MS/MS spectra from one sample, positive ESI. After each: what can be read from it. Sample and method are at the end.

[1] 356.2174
m/z:70.0651 | height:5 | id:C4H8N+
m/z:83.0602 | height:10 | id:C4H7N2+
m/z:84.0806 | height:4 | id:C5H10N+
m/z:93.0447 | height:6 | id:C5H5N2+
m/z:95.0604 | height:14 | id:C5H7N2+
m/z:110.0712 | height:100 | id:C5H8N3+
m/z:114.0663 | height:9 | id:C4H8N3O+
m/z:156.0766 | height:19 | id:C6H10N3O2+
m/z:310.2119 | height:17 | id:C16H28N3O3+ (loss of CH2O2)
m/z:356.2176 | height:99 | id:C17H30N3O5+ (precursor)
Annotation: Ion C17H30N3O5+, likely [M+H]+ of C17H29N3O5; structure open. Retention 203 s.

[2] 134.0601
m/z:57.9334 | height:2
m/z:72.0222 | height:3
m/z:88.0758 | height:4
m/z:91.0539 | height:3 | id:C7H7+ (loss of HNCO)
m/z:106.0651 | height:13 | id:C7H8N+ (loss of CO)
m/z:107.0489 | height:6 | id:C7H7O+ (loss of HCN)
m/z:134.0600 | height:100 | id:C8H8NO+ (precursor)
Annotation: Ion C8H8NO+, likely [M+H]+ of C8H7NO; structure open. Retention 199 s.
Candidates for C8H7NO [M+H]+, with the chance of each: 16% Isoindolin-1-one, OC1=NCc2ccccc21 | 6% 2,3-dihydroindol-5-one, O=C1C=CC2=NCCC2=C1 | 4% 2H-isoindol-5-ol, Oc1ccc2c[nH]cc2c1 | 74% none of these

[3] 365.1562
m/z:70.0651 | height:6 | id:C4H8N+
m/z:72.0808 | height:4 | id:C4H10N+
m/z:84.0806 | height:6 | id:C5H10N+
m/z:105.0572 | height:10 | id:C7H7N+•
m/z:132.0443 | height:40 | id:C8H6NO+
m/z:244.1062 | height:10 | id:C11H12N6O+•
m/z:330.1188 | height:25 | id:C15H16N5O4+ (loss of H2O + NH3)
m/z:348.1296 | height:100 | id:C15H18N5O5+ (loss of NH3)
Annotation: The ion is C15H21N6O5+. Retention 204 s.

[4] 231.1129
m/z:55.0544 | height:6
m/z:56.0496 | height:7 | id:C3H6N+
m/z:70.0651 | height:5
m/z:72.0807 | height:53
m/z:74.0237 | height:11 | id:C2H4NO2+
m/z:86.0963 | height:26
m/z:100.0755 | height:7
m/z:118.0649 | height:4 | id:C8H8N+
m/z:130.0651 | height:27 | id:C9H8N+
m/z:143.0729 | height:13 | id:C10H9N+•
m/z:144.0807 | height:10 | id:C10H10N+ (loss of C3H5NO2)
m/z:146.0602 | height:18 | id:C9H8NO+ (loss of C4H7NO)
m/z:154.0653 | height:9 | id:C11H8N+ (loss of C2H7NO2)
m/z:158.0963 | height:100 | id:C11H12N+ (loss of C2H3NO2)
m/z:168.0806 | height:22 | id:C12H10N+ (loss of CH5NO2)
m/z:168.1386 | height:5
m/z:188.0705 | height:25 | id:C11H10NO2+ (loss of C2H5N)
m/z:214.0861 | height:28 | id:C13H12NO2+ (loss of NH3)
m/z:214.1432 | height:14
m/z:231.1129 | height:26 | id:C13H15N2O2+ (precursor)
Annotation: [M+H]+ of C13H14N2O2. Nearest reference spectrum Tetrahydroharman-3-carboxylic acid, C1c2c([nH]c3ccccc23)C(C)NC1C(=O)O; the fit is partial, so an isomer is as likely. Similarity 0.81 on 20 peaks. Retention 209 s.

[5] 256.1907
m/z:55.0544 | height:2 | id:C4H7+
m/z:67.0542 | height:2 | id:C5H7+
m/z:69.0699 | height:2 | id:C5H9+
m/z:70.0652 | height:1 | id:C4H8N+
m/z:79.0542 | height:2 | id:C6H7+
m/z:80.0493 | height:1 | id:C5H6N+
m/z:81.0698 | height:2 | id:C6H9+
m/z:82.0650 | height:1 | id:C5H8N+
m/z:93.0697 | height:2 | id:C7H9+
m/z:94.0651 | height:2 | id:C6H8N+
m/z:95.0854 | height:1 | id:C7H11+
m/z:96.0807 | height:3 | id:C6H10N+
m/z:107.0853 | height:1 | id:C8H11+
m/z:108.0806 | height:2 | id:C7H10N+
m/z:110.0965 | height:1 | id:C7H12N+
m/z:122.0963 | height:1 | id:C8H12N+
m/z:192.1015 | height:1
m/z:220.1694 | height:14 | id:C14H22NO+ (loss of 2 H2O)
m/z:238.1070 | height:2
m/z:238.1798 | height:20 | id:C14H24NO2+ (loss of H2O)
m/z:256.1903 | height:100 | id:C14H26NO3+ (precursor)
Annotation: The ion is C14H26NO3+. Retention 210 s.

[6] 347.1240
m/z:70.0651 | height:6 | id:C4H8N+
m/z:84.0808 | height:3 | id:C5H10N+
m/z:86.0963 | height:6 | id:C5H12N+
m/z:193.0757 | height:21 | id:C13H9N2+
m/z:195.0548 | height:4 | id:C12H7N2O+
m/z:195.0919 | height:19 | id:C13H11N2+
m/z:197.0709 | height:6 | id:C12H9N2O+
m/z:205.0766 | height:3 | id:C14H9N2+
m/z:206.0840 | height:12 | id:C14H10N2+•
m/z:210.0791 | height:6 | id:C13H10N2O+•
m/z:211.0864 | height:51 | id:C13H11N2O+
m/z:219.0913 | height:7 | id:C15H11N2+
m/z:221.0705 | height:11 | id:C14H9N2O+
m/z:222.0787 | height:11 | id:C14H10N2O+•
m/z:223.0866 | height:6 | id:C14H11N2O+
m/z:224.0948 | height:4
m/z:235.0863 | height:6 | id:C15H11N2O+
m/z:237.1024 | height:4 | id:C15H13N2O+
m/z:239.0809 | height:16 | id:C14H11N2O2+
m/z:247.0860 | height:10 | id:C16H11N2O+
m/z:265.0971 | height:10 | id:C16H13N2O2+ (loss of CH6O4)
m/z:275.0815 | height:6 | id:C17H11N2O2+ (loss of H8O4)
m/z:283.1076 | height:13 | id:C16H15N2O3+ (loss of CH2O2 + H2O)
m/z:293.0918 | height:19 | id:C17H13N2O3+ (loss of 3 H2O)
m/z:301.1182 | height:26 | id:C16H17N2O4+ (loss of CH2O2)
m/z:311.1023 | height:29 | id:C17H15N2O4+ (loss of 2 H2O)
m/z:329.1130 | height:51 | id:C17H17N2O5+ (loss of H2O)
m/z:347.1231 | height:100 | id:C17H19N2O6+ (precursor)
Annotation: Ion C17H19N2O6+, likely [M+H]+ of C17H18N2O6; structure open. Retention 212 s.
Candidates for C17H18N2O6 [M+H]+, with the chance of each: 18% O=C(O)c1cc2c([nH]c3ccccc32)c(C(O)CC(O)C(O)CO)n1 (in silico) | 82% none of these

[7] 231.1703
m/z:55.0544 | height:10 | id:C4H7+
m/z:56.0497 | height:6 | id:C3H6N+
m/z:69.0698 | height:4 | id:C5H9+
m/z:72.0807 | height:100 | id:C4H10N+
m/z:86.0963 | height:43 | id:C5H12N+
m/z:100.0756 | height:18 | id:C5H10NO+
m/z:118.0861 | height:6 | id:C5H12NO2+
m/z:132.1018 | height:9 | id:C6H14NO2+ (loss of C5H9NO)
m/z:168.1381 | height:13 | id:C10H18NO+ (loss of CH5NO2)
m/z:214.0866 | height:17
m/z:214.1431 | height:30 | id:C11H20NO3+ (loss of NH3)
m/z:231.1703 | height:21 | id:C11H23N2O3+ (precursor)
Annotation: Ion C11H23N2O3+, likely [M+H]+ of C11H22N2O3; structure open. Retention 206 s.
Candidates for C11H22N2O3 [M+H]+, with the chance of each: 15% Valylleucine, CC(C)CC(NC(=O)C(N)C(C)C)C(=O)O | 9% ValylIsoleucine, CCC(C)C(NC(=O)C(N)C(C)C)C(=O)O | 76% none of these

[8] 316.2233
m/z:55.0544 | height:9 | id:C4H7+
m/z:69.0699 | height:7 | id:C5H9+
m/z:70.0651 | height:8 | id:C4H8N+
m/z:72.0807 | height:100 | id:C4H10N+
m/z:81.0698 | height:4 | id:C6H9+
m/z:86.0963 | height:24 | id:C5H12N+
m/z:116.0704 | height:4 | id:C5H10NO2+
m/z:121.1012 | height:7 | id:C9H13+
m/z:139.1115 | height:5 | id:C9H15O+
m/z:171.1490 | height:28 | id:C9H19N2O+
m/z:199.1439 | height:20 | id:C10H19N2O2+
m/z:199.1803 | height:4 | id:C11H23N2O+
m/z:203.1266 | height:10
m/z:204.1311 | height:4
m/z:217.1546 | height:5 | id:C10H21N2O3+ (loss of C5H9NO)
Annotation: Ion C15H30N3O4+, likely [M+H]+ of C15H29N3O4; structure open. Retention 211 s.

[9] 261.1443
m/z:69.0698 | height:5
m/z:84.0443 | height:55 | id:C4H6NO+
m/z:85.0283 | height:4
m/z:86.0963 | height:100 | id:C5H12N+
m/z:130.0499 | height:13 | id:C5H8NO3+
m/z:132.1019 | height:43 | id:C6H14NO2+
m/z:145.0757 | height:4
m/z:146.0597 | height:5
m/z:170.0601 | height:11
m/z:188.0706 | height:17
m/z:198.1121 | height:13 | id:C10H16NO3+ (loss of CH5NO2)
m/z:244.1179 | height:9 | id:C11H18NO5+ (loss of NH3)
m/z:261.1461 | height:20 | id:C11H21N2O5+ (precursor)
Annotation: [M+H]+ of C11H20N2O5. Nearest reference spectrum gamma-Glutamylleucine, CC(C)CC(NC(=O)CCC(N)C(=O)O)C(=O)O; the fit is partial, so an isomer is as likely. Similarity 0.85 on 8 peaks. Retention 201 s.

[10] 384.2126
m/z:55.9334 | height:3
m/z:61.0641 | height:2 | id:C3H9O+
m/z:70.0651 | height:11 | id:C4H8N+
m/z:72.0806 | height:3 | id:C4H10N+
m/z:81.0698 | height:4 | id:C6H9+
m/z:83.0602 | height:8 | id:C4H7N2+
m/z:84.0807 | height:13 | id:C5H10N+
m/z:86.0961 | height:7 | id:C5H12N+
m/z:91.0679 | height:6
m/z:93.0445 | height:4 | id:C5H5N2+
m/z:95.0600 | height:15 | id:C5H7N2+
m/z:107.0604 | height:4 | id:C6H7N2+
m/z:110.0713 | height:41 | id:C5H8N3+
m/z:111.0555 | height:3 | id:C5H7N2O+
m/z:130.0861 | height:3 | id:C6H12NO2+
m/z:131.0604 | height:3 | id:C8H7N2+
m/z:156.0766 | height:7 | id:C6H10N3O2+
m/z:293.1859 | height:8 | id:C16H25N2O3+ (loss of C2H5NO3)
m/z:320.1954 | height:4
m/z:338.2060 | height:29 | id:C17H28N3O4+ (loss of CH2O2)
m/z:384.2119 | height:100 | id:C18H30N3O6+ (precursor)
Annotation: Ion C18H30N3O6+, likely [M+H]+ of C18H29N3O6; structure open. Retention 208 s.
Candidates for C18H29N3O6 [M+H]+, with the chance of each: 12% O=C(O)CCCCCCCCCC(O)C(=O)NC(Cc1cnc[nH]1)C(=O)O (in silico) | 3% O=C(CCCCCCCC(=O)OCCCO)NC(Cc1c[nH]cn1)C(=O)O (in silico) | 85% none of these

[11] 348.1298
m/z:70.0651 | height:4 | id:C4H8N+
m/z:84.0806 | height:4 | id:C5H10N+
m/z:105.0572 | height:16 | id:C7H7N+•
m/z:120.0443 | height:3 | id:C7H6NO+
m/z:132.0443 | height:67 | id:C8H6NO+
m/z:137.0471 | height:4
m/z:216.1128 | height:3 | id:C12H14N3O+
m/z:244.1078 | height:16 | id:C13H14N3O2+
m/z:330.1184 | height:32 | id:C15H16N5O4+ (loss of H2O)
m/z:348.1292 | height:100 | id:C15H18N5O5+ (precursor)
Annotation: The ion is C15H18N5O5+. This ion alone may not settle the call. Retention 204 s.

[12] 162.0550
m/z:52.9484 | height:1
m/z:63.0634 | height:1
m/z:73.0284 | height:2 | id:C3H5O2+ (loss of C6H3N)
m/z:75.9451 | height:1
m/z:89.0381 | height:2 | id:C7H5+ (loss of C2H3NO2)
m/z:102.1231 | height:1
m/z:106.0649 | height:1 | id:C7H8N+ (loss of C2O2)
m/z:116.0493 | height:12 | id:C8H6N+ (loss of CH2O2)
m/z:116.9716 | height:2
m/z:117.9793 | height:2
m/z:134.0598 | height:9 | id:C8H8NO+ (loss of CO)
m/z:144.0443 | height:12 | id:C9H6NO+ (loss of H2O)
m/z:162.0547 | height:100 | id:C9H8NO2+ (precursor)
Annotation: Ion C9H8NO2+, likely [M+H]+ of C9H7NO2; structure open. Retention 213 s.
Candidates for C9H7NO2 [M+H]+, with the chance of each: 6% Quinoline-4,8-diol, Oc1ccnc2c(O)cccc12 | 5% quinoline-2,6-diol, Oc1ccc2nc(O)ccc2c1 | 4% 1,5-isoquinolinediol, O=c1[nH]ccc2c(O)cccc12 | 4% 4,6-Dihydroxyquinoline, O=c1cc[nH]c2ccc(O)cc12 | 81% none of these

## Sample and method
Organism: Mus musculus
Acquired on: Q Exactive
Preparation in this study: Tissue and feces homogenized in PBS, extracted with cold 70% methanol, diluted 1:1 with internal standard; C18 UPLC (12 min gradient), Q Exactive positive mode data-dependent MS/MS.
Material: feces
Extract: 70% methanol
Genotype: heterozygous Baat knockout
Data set: BAAT knockout mouse metabolome
